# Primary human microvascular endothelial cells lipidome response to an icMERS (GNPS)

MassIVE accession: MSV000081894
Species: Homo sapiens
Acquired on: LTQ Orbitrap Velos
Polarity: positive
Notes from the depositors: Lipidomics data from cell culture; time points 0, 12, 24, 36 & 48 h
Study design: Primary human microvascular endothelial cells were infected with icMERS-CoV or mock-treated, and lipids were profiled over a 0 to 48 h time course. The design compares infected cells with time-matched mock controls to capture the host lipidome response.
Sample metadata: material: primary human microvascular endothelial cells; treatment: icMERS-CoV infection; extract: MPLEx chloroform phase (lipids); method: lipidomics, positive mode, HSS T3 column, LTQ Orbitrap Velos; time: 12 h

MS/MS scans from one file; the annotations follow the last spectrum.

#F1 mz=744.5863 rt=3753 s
392.2914 12
381.3353 100 C24H45O3+
378.2760 11
367.3199 68 C23H43O3+
364.2603 18
353.3042 66 C22H41O3+
339.2886 15 C21H39O3+
334.3460 7 C23H44N+
313.2730 38 C19H37O3+
307.2993 6 C21H39O+
294.3146 19 C20H40N+
280.2991 19 C19H38N+
266.2837 25 C18H36N+
184.0730 90 C5H15NO4P+
163.1478 6 C12H19+
149.1321 11 C11H17+
139.1112 4 C9H15O+
137.1324 6 C10H17+
135.1165 18 C10H15+
124.9995 5 C2H6O4P+
123.1165 13 C9H15+
121.1008 17 C9H13+
111.1164 11 C8H15+
109.1008 24 C8H13+
107.0850 7 C8H11+
97.1007 21 C7H13+
95.0850 31 C7H11+
93.0695 5 C7H9+
#F2 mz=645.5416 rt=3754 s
645.5362 9 precursor
361.2728 18 C23H37O3+
341.3043 67 C21H41O3+
287.2363 100 C20H31O+
269.2257 50 C20H29+
259.2415 19 C19H31+
245.2260 10 C18H29+
203.1791 38 C15H23+
203.1429 4 C14H19O+
201.1635 5 C15H21+
199.1477 7 C15H19+
189.1634 23 C14H21+
187.1477 5 C14H19+
185.1319 9 C14H17+
177.1636 4 C13H21+
175.1477 14 C13H19+
173.1321 4 C13H17+
171.1165 7 C13H15+
161.1320 6 C12H17+
147.1165 5 C11H15+
137.1323 4
133.1009 10 C10H13+
131.0851 4 C10H11+
123.1164 4 C9H15+
121.1008 8 C9H13+
119.0852 9 C9H11+
109.1008 7 C8H13+
95.0850 9 C7H11+
#F3 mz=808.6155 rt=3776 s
446.3384 7 C24H49NO4P+
445.3657 6 C29H49O3+
419.3507 44 C27H47O3+
418.3065 19 C22H45NO4P+
417.3350 93 C27H45O3+
392.2912 19 C20H43NO4P+
391.3196 100 C25H43O3+
390.2755 8 C20H41NO4P+
363.2886 30 C23H39O3+
320.3302 11 C22H42N+
294.3144 12 C20H40N+
292.2994 4
184.0729 50 C5H15NO4P+
173.1320 4
149.1321 4 C11H17+
145.1009 4
135.1165 10 C10H15+
133.1008 5 C10H13+
131.0851 5 C10H11+
123.1165 5 C9H15+
121.1007 15 C9H13+
119.0851 5 C9H11+
109.1007 11 C8H13+
107.0851 10 C8H11+
105.0694 6 C8H9+
95.0849 18 C7H11+
93.0694 9 C7H9+
91.0537 5 C7H7+
#F4 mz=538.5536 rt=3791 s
520.5425 100 C35H70NO+ loss of H2O
510.5525 5
464.5186 22 C32H66N+ loss of C3H6O2
366.4079 9 C25H52N+
366.1971 4
313.0733 4
310.3102 8 C20H40NO+
300.3256 14 C19H42NO+
298.3095 13 C19H40NO+
282.3142 9 C19H40N+
282.2777 7 C18H36NO+
272.2972 7
267.2671 38 C18H35O+
265.7668 4
254.2865 7
253.2666 4
239.2360 41 C16H31O+
176.9949 4
168.0380 3
142.9607 4
123.1163 12 C9H15+
111.1163 5 C8H15+
109.1005 7 C8H13+
97.1010 7 C7H13+
95.0848 4
#F5 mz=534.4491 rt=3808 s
485.1812 12
296.3276 22
284.2930 23 C18H38NO+
270.3139 25 C18H40N+
268.2996 32 C18H38N+
212.0577 12
187.1808 15
164.0069 13
153.1953 15
151.1479 20 C11H19+
151.1115 18 C10H15O+
149.1313 20 C11H17+
146.8219 14
137.1322 54 C10H17+
137.0967 28
135.1163 24 C10H15+
125.0582 12
123.1163 100 C9H15+
121.0996 15
114.0149 13
113.0592 25 C6H9O2+
111.1159 39 C8H15+
109.1007 86 C8H13+
109.0645 25 C7H9O+
97.1004 47 C7H13+
96.0877 16
95.0850 69 C7H11+
94.0714 12
#F6 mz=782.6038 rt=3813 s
420.3229 16
419.3504 5 C27H47O3+
392.2916 18
391.3199 100 C25H43O3+
363.2887 41 C23H39O3+
322.3460 11 C22H44N+
294.3145 12 C20H40N+
271.2412 8 C20H31+
265.2714 9
264.2680 11 C18H34N+
205.1948 8 C15H25+
184.0730 34 C5H15NO4P+
164.0081 4
159.1165 4 C12H15+
149.1321 4
145.1011 4 C11H13+
135.1165 8 C10H15+
133.1010 4
131.0853 4 C10H11+
129.0544 5 C6H9O3+
123.1166 4 C9H15+
121.1008 10 C9H13+
120.9657 3
119.0852 3
109.1008 7 C8H13+
107.0851 8 C8H11+
95.0850 12 C7H11+
93.0694 8 C7H9+
#F7 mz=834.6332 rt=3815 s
446.3382 22
443.3506 12 C29H47O3+
417.3354 2
392.2923 2
391.3197 3
389.3042 100 C25H41O3+
366.3720 2
363.2888 3
348.3616 14 C24H46N+
294.3149 2
184.0730 28 C5H15NO4P+
147.1167 2
145.1008 2
135.1165 4 C10H15+
133.1009 4 C10H13+
131.0851 3
121.1008 6 C9H13+
119.0852 5 C9H11+
109.1008 4 C8H13+
107.0851 5 C8H11+
105.0695 4 C8H9+
95.0850 7 C7H11+
93.0694 5 C7H9+
91.0538 4 C7H7+
#F8 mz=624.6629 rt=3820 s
624.6632 100 precursor
607.6567 6
606.6537 17 C41H84NO+ loss of H2O
589.6471 1
588.6429 3 C41H82N+ loss of 2 H2O
369.3911 3
368.3880 16 C24H50NO+
354.3725 1 C23H48NO+
350.3771 1
336.3615 1 C23H46N+
300.3254 2 C19H42NO+
297.3338 3
296.3305 16 C20H42N+
282.3152 1
#F9 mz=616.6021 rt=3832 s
598.5913 4
282.2782 19 C18H36NO+
268.2625 17 C17H34NO+
264.2676 100 C18H34N+
252.2678 12 C17H34N+
250.2523 87 C17H32N+
238.2523 11 C16H32N+
#F10 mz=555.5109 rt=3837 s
555.5112 79 precursor
219.1373 8 C14H19O2+
201.1267 100 C14H17O+
177.0906 2
173.0955 27 C12H13O+
#F11 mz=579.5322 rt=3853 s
579.5330 100 precursor
267.2678 7 C18H35O+
249.2570 2 C18H33+
239.2365 12 C16H31O+
221.2259 2 C16H29+
179.1794 1
165.1635 2 C12H21+
151.1476 3 C11H19+
139.1478 1
137.1322 7 C10H17+
125.1321 2 C9H17+
123.1165 14 C9H15+
111.1165 7 C8H15+
109.1008 22 C8H13+
97.1007 12 C7H13+
95.0850 28 C7H11+
#F12 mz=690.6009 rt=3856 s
672.6746 9
655.5643 8 C43H75O4+ loss of H2O + NH3
634.5408 9 C39H72NO5+ loss of C4H8
389.3043 50 C25H41O3+
365.3405 29 C24H45O2+
341.3044 100 C21H41O3+
315.2671 29 C22H35O+
297.2571 11 C22H33+
285.2780 6 C18H37O2+
217.1947 10 C16H25+
203.1788 15 C15H23+
184.0730 26
161.1313 6 C12H17+
149.1316 6 C11H17+
147.1168 7 C11H15+
137.1328 8 C10H17+
135.1168 6 C10H15+
133.1008 14 C10H13+
131.0851 9 C10H11+
123.1167 15 C9H15+
121.1008 13 C9H13+
119.0850 8 C9H11+
111.1165 8 C8H15+
109.1006 16 C8H13+
105.0697 9 C8H9+
97.1005 13 C7H13+
95.0849 20 C7H11+
91.0541 7 C7H7+
#F13 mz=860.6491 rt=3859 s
500.3848 4 C28H55NO4P+
474.3694 22 C26H53NO4P+
402.4076 2
389.3024 3
387.2880 100 C25H39O3+
376.3927 12 C26H50N+
361.2726 9 C23H37O3+
309.2777 6 C20H37O2+
184.0728 12 C5H15NO4P+
161.1319 2
159.1162 2
147.1163 3
145.1006 3
135.1165 4
133.1007 5 C10H13+
131.0853 4 C10H11+
121.1007 5 C9H13+
119.0851 6 C9H11+
117.0693 3
109.1008 3
107.0850 4 C8H11+
105.0694 4 C8H9+
95.0850 6 C7H11+
93.0693 5 C7H9+
91.0537 5 C7H7+
#F14 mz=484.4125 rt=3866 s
484.4130 100 precursor
465.5213 3
356.3878 9
353.3963 2
232.1689 63 C15H22NO+
227.2557 1
170.1899 1
#F15 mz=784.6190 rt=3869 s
474.3698 6 C26H53NO4P+
446.3376 2
421.3666 6 C27H49O3+
395.3506 27 C25H47O3+
393.3351 100 C25H45O3+
392.2915 17
390.2755 4
376.3924 3
365.3039 10 C23H41O3+
339.2882 13 C21H39O3+
337.2729 3
319.2984 2
313.2729 10 C19H37O3+
311.2572 30 C19H35O3+
294.3145 8 C20H40N+
184.0729 57 C5H15NO4P+
149.1322 2
135.1166 4 C10H15+
123.1165 3
121.1007 5 C9H13+
111.1165 2
109.1008 6 C8H13+
107.0850 2
97.1007 5 C7H13+
95.0850 8 C7H11+
#F16 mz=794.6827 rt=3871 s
616.6386 2
368.3881 3
282.2787 13 C18H36NO+
265.2714 6
264.2679 100 C18H34N+
252.2684 14 C17H34N+
184.0731 5
#F17 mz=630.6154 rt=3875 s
630.6177 2 precursor
612.6071 2
283.2817 3
282.2786 24 C18H36NO+
265.2711 13
264.2678 100 C18H34N+
252.2684 14 C17H34N+
#F18 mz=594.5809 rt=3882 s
328.3203 35 C20H42NO2+
323.3304 3
311.2936 4 C20H39O2+
310.3098 100 C20H40NO+
295.2990 7 C20H39O+
267.2676 7 C18H35O+
239.2365 4 C16H31O+
#F19 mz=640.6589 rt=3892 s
640.6588 100 precursor
622.6503 21 C41H84NO2+ loss of H2O
606.6539 9
594.6174 8 C39H80NO2+ loss of C2H6O
580.6000 6 C38H78NO2+ loss of C3H8O
566.5867 4 C37H76NO2+ loss of C4H10O
552.5714 4 C36H74NO2+ loss of C5H12O
538.5514 4 C35H72NO2+
524.5385 3 C34H70NO2+
510.5229 3
496.5070 5 C32H66NO2+
482.4924 9 C31H64NO2+
468.4763 34 C30H62NO2+
454.4604 46 C29H60NO2+
440.4448 3
436.4871 3
426.4297 8 C27H56NO2+
422.4702 4 C29H60N+
412.4138 12 C26H54NO2+
408.4554 26 C28H58N+
398.3982 78 C25H52NO2+
380.4219 3 C26H54N+
368.3878 4 C24H50NO+
355.3801 4
352.3930 59 C24H50N+
311.2932 6 C20H39O2+
299.3174 4
296.3302 13 C20H42N+
#F20 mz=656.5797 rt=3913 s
467.4082 13 C29H55O4+
439.3773 100 C27H51O4+
411.3458 15 C25H47O4+
290.2835 6 C20H36N+
282.2785 3
280.2627 10 C18H34NO+
264.2679 15 C18H34N+
262.2523 49 C18H32N+
250.2524 6 C17H32N+
183.1740 17 C12H23O+
165.1631 2
155.1427 2
123.1165 3
109.1008 10 C8H13+
95.0850 10 C7H11+

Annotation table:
F1 (744.5863): Lipid: PC O-34:2 (C42H82NO7P, [M+H]+).
F2 (645.5416): Ion C41H73O5+, likely [M+H]+ of C41H72O5; structure open. Likely class: Glycerolipids.
F3 (808.6155): The ion is C47H87NO7P+. (p = 0.96)
F4 (538.5536): Ion C35H72NO2+, likely [M+H]+ of C35H71NO2; structure open. (p = 0.87).
Possible structures for C35H71NO2 [M+H]+ (probability): 2-(heptadecylamino)octadec-4-ene-1,3-diol, CCCCCCCCCCCCCC=CC(O)C(CO)NCCCCCCCCCCCCCCCCC 0.14; other 0.86
F5 (534.4491): The ion is C33H60NO4+. (p = 0.96)
F6 (782.6038): The ion is C45H85NO7P+. Likely class: Glycerophospholipids. (p = 0.97)
F7 (834.6332): The ion is C49H89NO7P+. Likely class: Glycerophospholipids. (p = 0.98)
F8 (624.6629): Ion C41H86NO2+, likely [M+H]+ of C41H85NO2; structure open.
F9 (616.6021): ceramide; Cer 41:2;O2; C41H79NO3; [M+H-H2O]+.
F10 (555.5109): The ion is best explained as C38H67O2+.
F11 (579.5322): The ion is C37H71O4+. Likely class: Glycerolipids. (p = 1.00)
F12 (690.6009): Fragments are those of a diacylglycerol. Mass fits DG 18:0_22:4, C43H76O5, as [M+NH4]+.
F13 (860.6491): The ion is C51H91NO7P+.
F14 (484.4125): Level 4: C32H53NO2 | [M+H]+.
F15 (784.6190): The ion is C45H87NO7P+.
F16 (794.6827): Ion C48H92NO7+, likely [M+H-H2O]+ of C48H93NO8; structure open.
F17 (630.6154): Lipid: Cer 18:1;O2/24:1 (C42H81NO3, [M+H-H2O]+).
F18 (594.5809): Ion C38H76NO3+, likely [M+H]+ of C38H75NO3; structure open. (p = 0.98).
Possible structures for C38H75NO3 [M+H]+ (probability): 2-(octadecanoylamino)ethyl octadecanoate, CCCCCCCCCCCCCCCCCC(=O)NCCOC(=O)CCCCCCCCCCCCCCCCC 0.18; N-(2-hydroxyethyl)-N-octadecanoyloctadecanamide, CCCCCCCCCCCCCCCCCC(=O)N(CCO)C(=O)CCCCCCCCCCCCCCCCC 0.03; other 0.79
F19 (640.6589): Tentative composition C41H86NO3+.
F20 (656.5797): The ion is C39H78NO6+. (p = 1.00)
